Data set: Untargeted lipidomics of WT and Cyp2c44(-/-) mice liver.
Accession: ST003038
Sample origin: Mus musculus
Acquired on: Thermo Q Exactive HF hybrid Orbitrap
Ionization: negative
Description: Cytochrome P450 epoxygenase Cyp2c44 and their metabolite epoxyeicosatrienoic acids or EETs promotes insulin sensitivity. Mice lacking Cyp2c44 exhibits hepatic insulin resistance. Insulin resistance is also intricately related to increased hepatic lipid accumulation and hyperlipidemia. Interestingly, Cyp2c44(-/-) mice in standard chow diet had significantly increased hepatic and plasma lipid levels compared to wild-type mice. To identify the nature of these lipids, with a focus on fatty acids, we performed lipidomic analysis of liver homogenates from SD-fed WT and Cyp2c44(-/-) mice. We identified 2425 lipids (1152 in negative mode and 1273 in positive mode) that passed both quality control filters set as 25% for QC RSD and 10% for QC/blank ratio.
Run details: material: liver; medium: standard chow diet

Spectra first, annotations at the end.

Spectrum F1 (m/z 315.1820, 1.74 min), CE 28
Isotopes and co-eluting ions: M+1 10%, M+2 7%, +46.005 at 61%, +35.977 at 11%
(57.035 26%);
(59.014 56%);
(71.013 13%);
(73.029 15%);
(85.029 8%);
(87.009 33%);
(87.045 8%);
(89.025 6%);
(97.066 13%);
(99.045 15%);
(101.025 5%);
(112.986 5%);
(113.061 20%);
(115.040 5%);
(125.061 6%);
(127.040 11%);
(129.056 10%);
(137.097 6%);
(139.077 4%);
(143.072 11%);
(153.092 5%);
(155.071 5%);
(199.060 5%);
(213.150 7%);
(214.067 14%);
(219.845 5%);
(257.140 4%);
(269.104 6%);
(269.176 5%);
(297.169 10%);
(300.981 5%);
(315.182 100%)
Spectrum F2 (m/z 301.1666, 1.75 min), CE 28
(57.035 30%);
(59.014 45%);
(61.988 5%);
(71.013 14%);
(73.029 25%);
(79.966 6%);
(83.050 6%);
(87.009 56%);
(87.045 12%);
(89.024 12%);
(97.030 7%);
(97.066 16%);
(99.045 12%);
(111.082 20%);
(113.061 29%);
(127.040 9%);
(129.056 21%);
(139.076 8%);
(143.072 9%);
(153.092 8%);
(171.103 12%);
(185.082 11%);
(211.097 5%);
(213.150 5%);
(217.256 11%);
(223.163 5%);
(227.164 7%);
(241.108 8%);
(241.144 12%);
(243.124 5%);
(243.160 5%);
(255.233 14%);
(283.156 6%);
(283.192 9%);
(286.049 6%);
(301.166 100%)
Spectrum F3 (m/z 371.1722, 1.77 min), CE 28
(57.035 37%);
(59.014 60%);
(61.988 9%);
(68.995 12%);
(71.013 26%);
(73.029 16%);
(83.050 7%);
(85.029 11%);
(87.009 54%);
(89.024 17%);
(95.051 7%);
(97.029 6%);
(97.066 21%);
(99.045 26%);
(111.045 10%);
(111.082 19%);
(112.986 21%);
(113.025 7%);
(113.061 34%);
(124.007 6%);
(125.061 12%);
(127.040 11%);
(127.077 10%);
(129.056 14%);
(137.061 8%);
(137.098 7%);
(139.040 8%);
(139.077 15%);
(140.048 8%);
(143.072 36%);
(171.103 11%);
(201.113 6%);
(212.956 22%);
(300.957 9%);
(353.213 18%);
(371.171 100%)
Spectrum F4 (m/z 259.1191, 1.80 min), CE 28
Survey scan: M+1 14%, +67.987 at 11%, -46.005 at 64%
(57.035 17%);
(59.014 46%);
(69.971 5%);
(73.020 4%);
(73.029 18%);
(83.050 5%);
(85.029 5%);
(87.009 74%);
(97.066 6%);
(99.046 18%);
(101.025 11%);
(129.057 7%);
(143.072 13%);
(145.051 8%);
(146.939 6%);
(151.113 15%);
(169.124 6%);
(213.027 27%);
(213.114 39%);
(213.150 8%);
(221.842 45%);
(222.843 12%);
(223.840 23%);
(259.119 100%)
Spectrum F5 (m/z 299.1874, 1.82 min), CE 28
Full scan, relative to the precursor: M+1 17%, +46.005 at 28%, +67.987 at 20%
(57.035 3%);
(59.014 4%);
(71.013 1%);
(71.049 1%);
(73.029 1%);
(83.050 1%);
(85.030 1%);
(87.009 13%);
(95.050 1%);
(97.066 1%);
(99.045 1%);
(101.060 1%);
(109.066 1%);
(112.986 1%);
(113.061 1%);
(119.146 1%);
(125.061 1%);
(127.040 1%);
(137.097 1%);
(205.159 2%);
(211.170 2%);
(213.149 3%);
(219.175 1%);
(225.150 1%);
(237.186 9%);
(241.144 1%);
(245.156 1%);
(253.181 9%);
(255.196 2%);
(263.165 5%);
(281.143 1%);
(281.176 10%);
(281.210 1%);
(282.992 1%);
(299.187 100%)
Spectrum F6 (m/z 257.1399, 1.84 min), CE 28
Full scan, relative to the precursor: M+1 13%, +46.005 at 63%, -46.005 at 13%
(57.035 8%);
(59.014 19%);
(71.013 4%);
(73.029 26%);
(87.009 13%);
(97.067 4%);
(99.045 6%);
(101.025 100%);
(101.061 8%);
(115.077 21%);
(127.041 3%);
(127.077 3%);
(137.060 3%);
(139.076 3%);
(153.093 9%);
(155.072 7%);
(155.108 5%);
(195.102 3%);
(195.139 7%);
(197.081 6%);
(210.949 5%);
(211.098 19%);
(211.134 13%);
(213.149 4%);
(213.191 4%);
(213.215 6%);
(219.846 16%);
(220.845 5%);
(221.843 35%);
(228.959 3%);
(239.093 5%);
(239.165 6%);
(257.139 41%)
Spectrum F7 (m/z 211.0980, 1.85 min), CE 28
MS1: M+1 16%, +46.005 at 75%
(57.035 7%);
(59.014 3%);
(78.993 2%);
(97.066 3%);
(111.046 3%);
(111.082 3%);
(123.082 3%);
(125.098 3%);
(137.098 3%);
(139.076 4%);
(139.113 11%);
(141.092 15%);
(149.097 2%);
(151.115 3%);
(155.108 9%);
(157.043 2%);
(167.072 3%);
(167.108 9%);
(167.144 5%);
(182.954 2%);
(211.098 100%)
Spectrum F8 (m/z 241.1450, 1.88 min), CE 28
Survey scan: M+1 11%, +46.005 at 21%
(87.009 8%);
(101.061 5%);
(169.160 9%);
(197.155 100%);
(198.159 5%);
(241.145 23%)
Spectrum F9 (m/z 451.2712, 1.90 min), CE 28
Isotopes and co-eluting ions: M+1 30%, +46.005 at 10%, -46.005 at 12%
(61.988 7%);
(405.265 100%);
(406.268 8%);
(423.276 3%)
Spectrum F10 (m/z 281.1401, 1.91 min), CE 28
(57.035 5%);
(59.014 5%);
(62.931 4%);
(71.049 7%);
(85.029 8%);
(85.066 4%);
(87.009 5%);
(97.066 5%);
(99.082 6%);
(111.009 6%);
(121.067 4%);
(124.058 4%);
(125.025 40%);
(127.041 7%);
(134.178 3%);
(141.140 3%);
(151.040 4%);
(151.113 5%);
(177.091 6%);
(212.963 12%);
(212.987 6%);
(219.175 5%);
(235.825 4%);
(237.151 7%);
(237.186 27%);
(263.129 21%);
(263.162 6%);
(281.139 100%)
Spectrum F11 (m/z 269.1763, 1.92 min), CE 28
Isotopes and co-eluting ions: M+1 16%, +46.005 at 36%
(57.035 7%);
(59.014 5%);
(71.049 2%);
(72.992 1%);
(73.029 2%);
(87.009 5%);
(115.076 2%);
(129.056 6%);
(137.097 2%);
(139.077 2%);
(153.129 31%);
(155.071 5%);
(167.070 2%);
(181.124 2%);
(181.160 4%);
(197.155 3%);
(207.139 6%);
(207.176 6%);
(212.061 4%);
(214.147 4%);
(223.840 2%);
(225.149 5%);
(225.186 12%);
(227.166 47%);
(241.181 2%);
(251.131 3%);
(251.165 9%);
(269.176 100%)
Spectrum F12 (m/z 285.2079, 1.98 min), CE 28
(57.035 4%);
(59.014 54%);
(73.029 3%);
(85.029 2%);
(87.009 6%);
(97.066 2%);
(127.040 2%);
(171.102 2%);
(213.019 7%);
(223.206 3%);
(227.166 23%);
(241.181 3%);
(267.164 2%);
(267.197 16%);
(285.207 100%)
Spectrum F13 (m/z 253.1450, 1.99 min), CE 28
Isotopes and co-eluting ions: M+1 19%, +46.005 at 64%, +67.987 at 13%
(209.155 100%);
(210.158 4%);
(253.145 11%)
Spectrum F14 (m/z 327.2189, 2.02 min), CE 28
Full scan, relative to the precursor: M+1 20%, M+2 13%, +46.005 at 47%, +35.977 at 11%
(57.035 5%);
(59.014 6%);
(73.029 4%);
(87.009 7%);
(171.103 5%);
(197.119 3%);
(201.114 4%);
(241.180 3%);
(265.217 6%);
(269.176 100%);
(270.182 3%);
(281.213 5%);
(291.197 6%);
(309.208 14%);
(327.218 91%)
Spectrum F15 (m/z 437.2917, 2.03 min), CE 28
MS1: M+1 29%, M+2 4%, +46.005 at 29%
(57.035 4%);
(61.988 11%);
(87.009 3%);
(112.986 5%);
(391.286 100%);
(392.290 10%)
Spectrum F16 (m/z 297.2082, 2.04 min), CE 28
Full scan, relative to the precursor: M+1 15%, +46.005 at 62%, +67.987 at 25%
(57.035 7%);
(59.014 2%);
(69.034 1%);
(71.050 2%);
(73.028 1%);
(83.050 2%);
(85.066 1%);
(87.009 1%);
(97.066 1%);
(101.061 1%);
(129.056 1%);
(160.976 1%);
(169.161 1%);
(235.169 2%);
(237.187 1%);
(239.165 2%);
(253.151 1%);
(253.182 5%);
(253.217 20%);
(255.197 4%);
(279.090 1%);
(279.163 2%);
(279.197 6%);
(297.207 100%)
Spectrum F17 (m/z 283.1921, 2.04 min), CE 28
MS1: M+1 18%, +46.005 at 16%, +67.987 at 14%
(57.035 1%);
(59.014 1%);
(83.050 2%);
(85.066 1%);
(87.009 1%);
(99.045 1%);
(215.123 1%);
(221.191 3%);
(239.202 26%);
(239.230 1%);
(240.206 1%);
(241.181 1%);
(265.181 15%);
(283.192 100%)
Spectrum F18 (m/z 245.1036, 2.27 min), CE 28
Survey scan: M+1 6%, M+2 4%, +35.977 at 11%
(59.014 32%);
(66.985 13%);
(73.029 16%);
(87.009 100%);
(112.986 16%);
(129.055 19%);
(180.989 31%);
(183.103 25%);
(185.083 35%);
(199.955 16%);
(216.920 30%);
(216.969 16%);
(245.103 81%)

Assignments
F1 (315.1820): The ion is C16H27O6-. (p = 0.96).
Peak formulas, by exact mass: 315.182: precursor; 269.176: C15H25O4- (CH2O2 lost); 257.140: C13H21O5- (C3H6O lost); 213.150: C12H21O3-; 155.071: C8H11O3-; 153.092: C9H13O2-; 143.072: C7H11O3-; 139.077: C8H11O2-; 137.097: C9H13O-; 129.056: C6H9O3-; 127.040: C6H7O3-; 125.061: C7H9O2-; 115.040: C5H7O3-; 113.061: C6H9O2-; 101.025: C4H5O3-; 99.045: C5H7O2-; 97.066: C6H9O-; 89.025: C3H5O3-; 87.045: C4H7O2-; 87.009: C3H3O3-; 85.029: C4H5O2-; 73.029: C3H5O2-; 59.014: C2H3O2-; 57.035: C3H5O-
F2 (301.1666): The ion is C15H25O6-. (p = 0.99).
Peak formulas, by exact mass: 301.166: precursor; 283.156: C15H23O5- (H2O lost); 243.160: C13H23O4- (C2H2O2 lost); 243.124: C12H19O5- (C3H6O lost); 241.144: C13H21O4- (C2H4O2 lost); 241.108: C12H17O5- (C3H8O lost); 213.150: C12H21O3- (C3H4O3 lost); 185.082: C9H13O4-; 171.103: C9H15O3-; 153.092: C9H13O2-; 143.072: C7H11O3-; 139.076: C8H11O2-; 129.056: C6H9O3-; 127.040: C6H7O3-; 113.061: C6H9O2-; 111.082: C7H11O-; 99.045: C5H7O2-; 97.066: C6H9O-; 97.030: C5H5O2-; 89.024: C3H5O3-; 87.045: C4H7O2-; 87.009: C3H3O3-; 83.050: C5H7O-; 73.029: C3H5O2-; 71.013: C3H3O2-; 59.014: C2H3O2-; 57.035: C3H5O-
F3 (371.1722): The ion is C18H27O8-. Another ion of the same compound would help confirm this. (p = 0.94).
Peak formulas, by exact mass: 371.171: precursor; 201.113: C10H17O4-; 171.103: C9H15O3-; 143.072: C7H11O3-; 140.048: C7H8O3-•; 139.077: C8H11O2-; 139.040: C7H7O3-; 137.098: C9H13O-; 137.061: C8H9O2-; 129.056: C6H9O3-; 127.077: C7H11O2-; 127.040: C6H7O3-; 125.061: C7H9O2-; 113.061: C6H9O2-; 113.025: C5H5O3-; 111.082: C7H11O-; 111.045: C6H7O2-; 99.045: C5H7O2-; 97.066: C6H9O-; 97.029: C5H5O2-; 95.051: C6H7O-; 89.024: C3H5O3-; 87.009: C3H3O3-; 85.029: C4H5O2-; 83.050: C5H7O-; 73.029: C3H5O2-; 71.013: C3H3O2-; 59.014: C2H3O2-; 57.035: C3H5O-
F4 (259.1191): The ion is C12H19O6-. (p = 0.99).
Peak formulas, by exact mass: 259.119: precursor; 213.114: C11H17O4- (CH2O2 lost); 169.124: C10H17O2- (C2H2O4 lost); 151.113: C10H15O-; 145.051: C6H9O4-; 143.072: C7H11O3-; 129.057: C6H9O3-; 101.025: C4H5O3-; 99.046: C5H7O2-; 97.066: C6H9O-; 87.009: C3H3O3-; 85.029: C4H5O2-; 83.050: C5H7O-; 73.029: C3H5O2-; 59.014: C2H3O2-; 57.035: C3H5O-
F5 (299.1874): The ion is C16H27O5-.
Peak formulas, by exact mass: 299.187: precursor; 281.176: C16H25O4- (H2O lost); 263.165: C16H23O3- (2 H2O lost); 255.196: C15H27O3- (CO2 lost); 253.181: C15H25O3- (CH2O2 lost); 237.186: C15H25O2- (CH2O3 lost); 225.150: C13H21O3- (C3H6O2 lost); 219.175: C15H23O- (CH4O4 lost); 213.149: C12H21O3- (C4H6O2 lost); 205.159: C14H21O- (C2H6O4 lost); 137.097: C9H13O-; 127.040: C6H7O3-; 125.061: C7H9O2-; 113.061: C6H9O2-; 109.066: C7H9O-; 101.060: C5H9O2-; 99.045: C5H7O2-; 97.066: C6H9O-; 95.050: C6H7O-; 87.009: C3H3O3-; 85.030: C4H5O2-; 83.050: C5H7O-; 73.029: C3H5O2-; 71.013: C3H3O2-; 59.014: C2H3O2-; 57.035: C3H5O-
F6 (257.1399): The ion is C13H21O5-.
Peak formulas, by exact mass: 257.139: precursor; 213.149: C12H21O3- (CO2 lost); 211.134: C12H19O3- (CH2O2 lost); 211.098: C11H15O4- (C2H6O lost); 195.139: C12H19O2- (CH2O3 lost); 155.108: C9H15O2-; 155.072: C8H11O3-; 153.093: C9H13O2-; 115.077: C6H11O2-; 101.061: C5H9O2-; 101.025: C4H5O3-; 99.045: C5H7O2-; 87.009: C3H3O3-; 73.029: C3H5O2-; 59.014: C2H3O2-; 57.035: C3H5O-
F7 (211.0980): Likely formula C11H16O4 ([M-H]-, ion C11H15O4-).
Peak formulas, by exact mass: 211.098: precursor; 167.108: C10H15O2- (CO2 lost); 167.072: C9H11O3- (C2H4O lost); 155.108: C9H15O2- (C2O2 lost); 149.097: C10H13O- (CH2O3 lost); 141.092: C8H13O2- (C3H2O2 lost); 139.113: C9H15O- (C2O3 lost); 139.076: C8H11O2- (C3H4O2 lost); 137.098: C9H13O- (C2H2O3 lost); 125.098: C8H13O- (C3H2O3 lost); 123.082: C8H11O- (C3H4O3 lost); 111.082: C7H11O-; 111.046: C6H7O2-; 97.066: C6H9O-; 59.014: C2H3O2-; 57.035: C3H5O-
F8 (241.1450): Likely formula C13H22O4 ([M-H]-, ion C13H21O4-).
Peak formulas, by exact mass: 241.145: precursor; 197.155: C12H21O2- (CO2 lost); 169.160: C11H21O- (C2O3 lost); 101.061: C5H9O2-; 87.009: C3H3O3-
F9 (451.2712): The ion is C25H39O7-. Likely class: Steroids and steroid derivatives.
Peak formulas, by exact mass: 405.265: C24H37O5- (CH2O2 lost)
F10 (281.1401): The ion is C15H21O5-. (p = 0.97).
Peak formulas, by exact mass: 281.139: precursor; 263.129: C15H19O4- (H2O lost); 177.091: C11H13O2-; 151.113: C10H15O-; 151.040: C8H7O3-; 127.041: C6H7O3-; 125.025: C6H5O3-; 111.009: C5H3O3-; 99.082: C6H11O-; 97.066: C6H9O-; 87.009: C3H3O3-; 85.066: C5H9O-; 85.029: C4H5O2-; 59.014: C2H3O2-; 57.035: C3H5O-
F11 (269.1763): The ion is C15H25O4-. Likely class: Carboxylic acids and derivatives. (p = 1.00).
Peak formulas, by exact mass: 269.176: precursor; 251.165: C15H23O3- (H2O lost); 227.166: C13H23O3- (C2H2O lost); 225.186: C14H25O2- (CO2 lost); 225.149: C13H21O3- (C2H4O lost); 207.176: C14H23O- (CH2O3 lost); 207.139: C13H19O2- (C2H6O2 lost); 197.155: C12H21O2- (C3H4O2 lost); 181.160: C12H21O- (C3H4O3 lost); 155.071: C8H11O3-; 153.129: C10H17O-; 129.056: C6H9O3-; 115.076: C6H11O2-; 87.009: C3H3O3-; 73.029: C3H5O2-; 71.049: C4H7O-; 59.014: C2H3O2-; 57.035: C3H5O-
F12 (285.2079): The ion is C16H29O4-.
Peak formulas, by exact mass: 285.207: precursor; 267.197: C16H27O3- (H2O lost); 241.181: C14H25O3- (C2H4O lost); 227.166: C13H23O3- (C3H6O lost); 171.102: C9H15O3-; 87.009: C3H3O3-; 85.029: C4H5O2-; 73.029: C3H5O2-; 59.014: C2H3O2-; 57.035: C3H5O-
F13 (253.1450): Likely formula C14H22O4 ([M-H]-, ion C14H21O4-).
Chance of each structure for C14H22O4 [M-H]-: 6-methyl-2-(4-methylpent-3-enyl)hept-2-enedioic acid, CC(C)=CCCC(=CCCC(C)C(=O)O)C(=O)O: 0.09; CC(=CCCC(C)C(=O)O)CCC=C(C)C(=O)O (in silico): 0.09; 2,4,7,9-tetramethyldeca-2,8-dienedioic acid, CC(=CC(C)CCC(C)C=C(C)C(=O)O)C(=O)O: 0.04; other: 0.78
Peak formulas, by exact mass: 253.145: precursor; 209.155: C13H21O2- (CO2 lost)
F14 (327.2189): Best ion formula, uncertain: C18H31O5-. (p = 0.76).
Peak formulas, by exact mass: 327.218: precursor; 309.208: C18H29O4- (H2O lost); 291.197: C18H27O3- (2 H2O lost); 281.213: C17H29O3- (CH2O2 lost); 269.176: C15H25O4- (C3H6O lost); 265.217: C17H29O2- (CH2O3 lost); 171.103: C9H15O3-; 87.009: C3H3O3-; 59.014: C2H3O2-; 57.035: C3H5O-
F15 (437.2917): The ion is C25H41O6-.
Peak formulas, by exact mass: 391.286: C24H39O4- (CH2O2 lost); 57.035: C3H5O-
F16 (297.2082): The ion is C17H29O4-. (p = 0.98).
Peak formulas, by exact mass: 297.207: precursor; 279.197: C17H27O3- (H2O lost); 255.197: C15H27O3- (C2H2O lost); 253.217: C16H29O2- (CO2 lost); 253.182: C15H25O3- (C2H4O lost); 239.165: C14H23O3- (C3H6O lost); 169.161: C11H21O-; 129.056: C6H9O3-; 101.061: C5H9O2-; 97.066: C6H9O-; 87.009: C3H3O3-; 85.066: C5H9O-; 83.050: C5H7O-; 71.050: C4H7O-; 69.034: C4H5O-; 59.014: C2H3O2-; 57.035: C3H5O-
F17 (283.1921): The ion is C16H27O4-. Likely class: Fatty Acyls. (p = 1.00).
Peak formulas, by exact mass: 283.192: precursor; 265.181: C16H25O3- (H2O lost); 241.181: C14H25O3- (C2H2O lost); 239.202: C15H27O2- (CO2 lost); 221.191: C15H25O- (CH2O3 lost); 99.045: C5H7O2-; 83.050: C5H7O-; 59.014: C2H3O2-; 57.035: C3H5O-
F18 (245.1036): The ion is C11H17O6-. (p = 1.00).
Peak formulas, by exact mass: 245.103: precursor; 185.083: C9H13O4- (C2H4O2 lost); 183.103: C10H15O3- (CH2O3 lost); 129.055: C6H9O3-; 87.009: C3H3O3-; 73.029: C3H5O2-; 59.014: C2H3O2-
